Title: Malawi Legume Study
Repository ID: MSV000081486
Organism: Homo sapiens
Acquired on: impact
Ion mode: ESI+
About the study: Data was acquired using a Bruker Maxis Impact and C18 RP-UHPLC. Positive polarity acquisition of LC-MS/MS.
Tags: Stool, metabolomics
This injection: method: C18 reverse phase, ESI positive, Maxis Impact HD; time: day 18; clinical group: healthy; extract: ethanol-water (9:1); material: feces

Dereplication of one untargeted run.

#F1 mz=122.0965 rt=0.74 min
103.0485 54
105.0696 999 C8H9+ (loss of NH3)
106.0695 36
108.9836 54
122.0956 433 C8H12N+ (precursor)
Interpretation: Composition C8H12N+; not identified further.

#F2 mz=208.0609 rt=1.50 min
116.0481 23
134.0555 20
144.0446 59 C9H6NO+ (loss of CH2O2 + H2O)
148.0392 32
162.0548 999 C9H8NO2+ (loss of CH2O2)
163.0564 64
190.0500 282 C10H8NO3+ (loss of H2O)
191.0509 39
208.0611 173 C10H10NO4+ (precursor)
Interpretation: Likely formula C10H9NO4 ([M+H]+, ion C10H10NO4+).
Ranked candidates for C10H9NO4 [M+H]+: 0.08 2-(6-hydroxy-2-oxo-1,3-dihydroindol-3-yl)acetic acid, O=C(O)CC1C(=O)Nc2cc(O)ccc21; 0.07 2-(7-hydroxy-2-oxo-1,3-dihydroindol-3-yl)acetic acid, O=C(O)CC1C(=O)Nc2c(O)cccc21; 0.05 2-(5-hydroxy-2-oxo-1,3-dihydroindol-3-yl)acetic acid, O=C(O)CC1C(=O)Nc2ccc(O)cc21 (in silico); 0.80 other

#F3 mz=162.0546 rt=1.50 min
105.0341 30 C7H5O+ (loss of C2H3NO)
116.0206 31
116.0497 161 C8H6N+ (loss of CH2O2)
134.0596 124 C8H8NO+ (loss of CO)
139.9852 71
144.0438 72 C9H6NO+ (loss of H2O)
162.0549 999 C9H8NO2+ (precursor)
Interpretation: Composition C9H8NO2+; not identified further. Possibly formed in the source.

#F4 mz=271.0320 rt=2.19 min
92.0483 129
108.0434 138
156.0115 999 C6H6NO2S+ from *S(=O)(=O)c1ccc(N)cc1
157.0151 59
158.0056 24
271.0316 456 C9H11N4O2S2+ (precursor)
Interpretation: [M+H]+ of sulfamethizole (C9H10N4O2S2); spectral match. Cc1nnc(NS(=O)(=O)c2ccc(N)cc2)s1

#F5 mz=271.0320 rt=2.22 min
92.0491 124 C6H6N+ from *c1ccc(N)cc1
108.0445 151 C6H6NO+
116.0283 44 C3H6N3S+
156.0112 999 C6H6NO2S+ from *S(=O)(=O)c1ccc(N)cc1
157.0142 70
158.0081 23
271.0319 552 C9H11N4O2S2+ (precursor)
Interpretation: C9H10N4O2S2, seen as [M+H]+. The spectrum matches sulfamethizole, Cc1nnc(NS(=O)(=O)c2ccc(N)cc2)s1 (MSI level 2).

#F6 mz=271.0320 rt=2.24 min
92.0489 117 C6H6N+ from *c1ccc(N)cc1
108.0439 128 C6H6NO+
116.0279 50 C3H6N3S+
156.0113 999 C6H6NO2S+ from *S(=O)(=O)c1ccc(N)cc1
157.0136 78
158.0077 25
271.0319 542 C9H11N4O2S2+ (precursor)
Interpretation: C9H10N4O2S2, seen as [M+H]+. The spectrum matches sulfamethizole, Cc1nnc(NS(=O)(=O)c2ccc(N)cc2)s1 (MSI level 2).

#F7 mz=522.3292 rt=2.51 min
121.0627 21
126.0541 93 C6H8NO2+
167.1079 19
181.0524 22
183.0990 23
183.1488 130 C10H19N2O+
184.1469 23
195.1102 35
211.1457 147
215.1409 300 C13H17N3+•
219.0998 21
235.1105 25
272.1115 18
281.0776 17
307.1127 45
308.1901 66
311.3394 21
312.0396 18
312.1929 450 C17H28O5+•
313.1930 73
314.1866 18
319.9193 18
350.0602 17
359.2346 17
361.9980 25
409.1427 29
409.2466 116
410.2425 26 C24H32N3O3+
421.0178 25
423.1749 42
427.4852 19
433.0367 17
475.0494 26
479.0896 17
483.5634 19
522.3278 999 C26H44N5O6+ (precursor)
Interpretation: Likely formula C26H43N5O6 ([M+H]+, ion C26H44N5O6+). Class: Polypeptides.
Ranked candidates for C26H43N5O6 [M+H]+: 0.08 CCC(C)C(N)C(=O)N1CCCC1C(=O)N1CCCC1C(=O)N1CCCC1C(=O)NC(C(=O)O)C(C)C (in silico); 0.08 CC(C)CC(N)C(=O)N1CCCC1C(=O)N1CCCC1C(=O)N1CCCC1C(=O)NC(C(=O)O)C(C)C (in silico); 0.84 other

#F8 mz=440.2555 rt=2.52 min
119.0463 36
129.1328 22
145.0304 30
147.0438 345 C9H7O2+
148.0452 42
149.0688 31
166.0591 24
184.9712 27
191.0827 27
199.9210 34
206.1167 531 C12H16NO2+
207.1243 103 C12H17NO2+•
218.1172 34 C13H16NO2+
223.1467 102
236.9557 37
260.9699 23
264.0577 30
276.2058 38 C16H26N3O+
277.1893 183
278.1966 39
294.2187 375 C18H30O3+•
295.2177 88 C20H27N2+
319.0809 26
320.0396 26
339.9591 23
347.1200 23
363.0181 22
384.4501 24
409.8968 23
412.4945 28
417.8631 34
423.2007 24
423.2248 30
433.7337 34
437.2336 39
440.2531 999 C25H34N3O4+ (precursor)
Interpretation: Likely formula C25H33N3O4 ([M+H]+, ion C25H34N3O4+). Class: Cinnamic acids and derivatives.
Ranked candidates for C25H33N3O4 [M+H]+: 0.13 NCCCCN(CCCNC(=O)CCc1ccc(O)cc1)C(=O)C=Cc1ccc(O)cc1 (in silico); 0.09 O=C(C=Cc1ccc(O)cc1)NCCCCNCCCNC(=O)CCc1ccc(O)cc1 (in silico); 0.78 other

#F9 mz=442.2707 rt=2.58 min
107.0479 11
147.0442 19 C9H7O2+
149.0601 18 C9H9O2+
205.1339 56 C12H17N2O+
206.1175 330 C12H16NO2+
207.1210 37
220.1329 30 C13H18NO2+
223.1438 18 C12H19N2O2+
276.2085 57 C18H28O2+•
277.1919 52 C16H25N2O2+
278.1919 13
294.2191 51 C18H30O3+•
295.2205 11
371.1956 9
425.2442 42 C25H33N2O4+ (loss of NH3)
426.2509 12
440.2546 50
442.2700 999 C25H36N3O4+ (precursor)
Interpretation: Likely formula C25H35N3O4 ([M+H]+, ion C25H36N3O4+). Class: Phenols.
Ranked candidates for C25H35N3O4 [M+H]+: 0.11 NCCCCN(CCCNC(=O)CCc1ccc(O)cc1)C(=O)CCc1ccc(O)cc1 (in silico); 0.05 O=C(CCc1ccc(O)cc1)NCCCCNCCCNC(=O)CCc1ccc(O)cc1 (in silico); 0.84 other

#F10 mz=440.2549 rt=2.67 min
107.0487 10
119.0488 47 C8H7O+
147.0437 315 C9H7O2+
148.0463 33
149.0560 12 C4H9N2O4+
204.1023 8 C12H14NO2+
205.1340 17 C12H17N2O+
206.1173 275 C12H16NO2+
207.1230 45
218.1171 22
223.1452 28
224.1468 9
276.2081 24
277.1917 102 C16H25N2O2+
278.1947 14
294.2181 273 C16H28N3O2+
295.2198 62
296.2297 7
369.1824 15
423.2264 22 C25H31N2O4+ (loss of NH3)
440.2549 999 C25H34N3O4+ (precursor)
Interpretation: Level 3: related to the [M+H]+ ion of Dicoumaroyl Spermidine, O=C(C=Cc1ccc(O)cc1)NCCCCNCCCNC(=O)C=Cc1ccc(O)cc1, with +H2 (+2.0157 Da). That gives C25H33N3O4 ([M+H]+). Reads as two more hydrogens (a reduced form). Treat the relationship as a lead only.

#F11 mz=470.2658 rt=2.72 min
86.0965 49 C5H12N+
130.1241 50
137.0591 161 C8H9O2+
145.0256 67
146.0354 46 C7H4N3O+
147.0447 428 C9H7O2+
148.0495 64
155.0054 40
177.0552 165 C10H9O3+
178.0620 108 C10H10O3+•
202.0823 41 C7H12N3O4+
206.1191 142
209.1244 40
215.0294 40
235.0757 49 C16H11O2+
235.1431 46 C13H19N2O2+
236.1283 515 C13H18NO3+
237.1268 40 C17H17O+
266.1578 55
294.2186 59
306.2223 88 C22H28N+
307.2032 347 C20H25N3+•
308.2113 56 C20H26N3+
324.2312 416 C22H30NO+
325.2351 55
349.1485 44
371.3587 52
382.0093 46
386.9183 55
392.0180 46
408.0333 41
411.9901 41
421.0955 47
452.2047 53
452.2478 43
470.2639 999 C26H36N3O5+ (precursor)
Interpretation: Likely formula C26H35N3O5 ([M+H]+, ion C26H36N3O5+).

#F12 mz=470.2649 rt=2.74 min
86.0965 39 C5H12N+
101.1342 26
121.0654 30 C8H9O+
147.0434 110 C9H7O2+
147.0835 20
148.0436 24
149.0578 45 C7H7N3O+•
170.0584 24
172.1456 21
177.0553 270 C10H9O3+
178.0569 40
191.0807 29 C10H11N2O2+
206.1178 176 C12H16NO2+
207.1089 24
236.1211 66
248.1256 21
276.2130 22
277.1901 86 C16H25N2O2+
286.9210 21
294.2177 204 C16H28N3O2+
307.1139 29
307.1992 25
322.2079 33
324.1846 35
324.2307 100 C19H32O4+•
325.1406 24
348.7119 24
366.1269 24
369.8911 24
383.0449 22
388.8779 21
402.8193 23
433.1617 21
449.1315 21
468.2473 97
470.2667 999 C26H36N3O5+ (precursor)
Interpretation: Likely formula C26H35N3O5 ([M+H]+, ion C26H36N3O5+).
Ranked candidates for C26H35N3O5 [M+H]+: 0.11 COc1cc(C=CC(=O)NCCCCNCCCNC(=O)CCc2ccc(O)cc2)ccc1O (in silico); 0.07 COc1cc(C=CC(=O)NCCCNCCCCNC(=O)CCc2ccc(O)cc2)ccc1O (in silico); 0.03 COc1cc(C=CC(=O)NCCCCNCCCNC(=O)CCc2cccc(O)c2)ccc1O (in silico); 0.79 other

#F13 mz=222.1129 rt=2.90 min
84.9569 86
95.0605 66
95.0804 77
105.0334 97 C7H5O+
120.0806 999 C8H10N+
121.0919 94
145.0076 94
147.0444 61 C9H7O2+ (loss of C3H9NO)
156.9700 64
166.0866 338 C9H12NO2+ (loss of C3H4O)
167.0932 166 C9H13NO2+•
174.9744 55
176.1083 53
178.1267 83
199.0689 89
204.1009 64 C12H14NO2+ (loss of H2O)
205.0916 89
209.0357 97
211.1192 80
216.9537 72
222.1139 66 C12H16NO3+ (precursor)
Interpretation: Likely formula C12H15NO3 ([M+H]+, ion C12H16NO3+).
Ranked candidates for C12H15NO3 [M+H]+: 0.10 3-phenyl-2-(propanoylamino)propanoic acid, CCC(=O)NC(Cc1ccccc1)C(=O)O; 0.90 other

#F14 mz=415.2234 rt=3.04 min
85.0307 18
105.0257 17
107.0478 51
133.0531 15
137.0600 256 C8H9O2+
149.0648 65
179.0287 16
179.0665 24 C5H11N2O5+
213.1604 17
219.9147 15
220.1341 436 C13H18NO2+
221.0885 23
221.1372 155
234.0111 17
235.0125 17
237.1217 25
237.1590 288 C13H21N2O2+
238.1263 26
238.1659 24
247.1107 16
249.1581 23
250.1433 297 C14H20NO3+
251.1457 89
252.1649 17
267.1705 424 C14H23N2O3+
268.1667 19
269.1773 36
299.0319 18
303.0611 15
325.0609 24
331.2156 16
339.1750 18
347.0466 19
356.0830 25
406.4728 18
415.2221 999 C23H31N2O5+ (precursor)
Interpretation: Likely formula C23H30N2O5 ([M+H]+, ion C23H31N2O5+). Class: Phenols.
Ranked candidates for C23H30N2O5 [M+H]+: 0.20 COc1cc(CCC(=O)NCCCCNC(=O)CCc2ccc(O)cc2)ccc1O (in silico); 0.80 other

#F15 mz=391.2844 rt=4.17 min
96.0437 54
119.0819 71
121.0989 115
133.1004 65 C10H13+
135.1165 65 C10H15+
147.1169 102 C11H15+
148.0865 58
148.1241 114 C11H16+•
149.1384 56
161.1279 135
170.9607 73
173.1331 100 C13H17+
175.1468 83
177.1314 58
185.1287 56
193.1285 90
195.1414 58
201.1640 71 C15H21+
206.1678 54
223.1714 77
232.9301 67
337.2532 167 C24H33O+ (loss of 3 H2O)
339.6848 73
343.8781 58
348.9991 123
349.9171 56
355.2625 999 C24H35O2+ (loss of 2 H2O)
356.0195 62
356.2695 162 C24H36O2+•
359.0811 90
359.9879 73
366.0472 64
373.2730 406 C24H37O3+ (loss of H2O)
374.2781 139
389.1203 183
391.2812 58 C24H39O4+ (precursor)
Interpretation: Composition C24H39O4+; not identified further. Class: Steroids and steroid derivatives.

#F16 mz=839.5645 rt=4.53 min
355.2630 109 C24H35O2+
356.2669 62
373.2731 51 C24H37O3+
374.2764 26
427.3224 21
431.2775 999
432.2801 266
433.2824 45
449.2874 77 C24H42NaO6+
465.2519 26
632.4108 31
632.9139 26
839.5648 213 C48H80NaO10+ (precursor)
Interpretation: Composition C48H80NaO10+; not identified further. Class: Steroids and steroid derivatives.

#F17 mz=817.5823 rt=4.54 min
159.1160 22
199.1485 27
213.1642 40 C16H21+
227.1787 22
245.1539 37
337.2530 35
355.2639 999 C24H35O2+
356.2657 233
357.2707 35
373.2740 530 C24H37O3+
374.2770 167
375.2816 23
391.2849 49 C24H39O4+
799.5739 78 C48H79O9+ (loss of H2O)
800.5756 44
817.5840 215 C48H81O10+ (precursor)
Interpretation: Composition C48H81O10+; not identified further. Class: Steroids and steroid derivatives.
Ranked candidates for C24H40O5 [2M+H]+: 0.30 cholic acid, CC(CCC(=O)O)C1CCC2C3C(O)CC4CC(O)CCC4(C)C3CC(O)C12C; 0.70 other

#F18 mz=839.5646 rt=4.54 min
355.2646 102
356.2672 49
373.2729 28
374.2777 29
427.3237 22
431.2773 999
432.2810 235
433.2827 36
449.2863 57 C24H42NaO6+
450.2929 20
465.2540 22
632.4130 41
632.9175 32
839.5638 213 C48H80NaO10+ (precursor)
Interpretation: Composition C48H80NaO10+; not identified further. Class: Steroids and steroid derivatives.
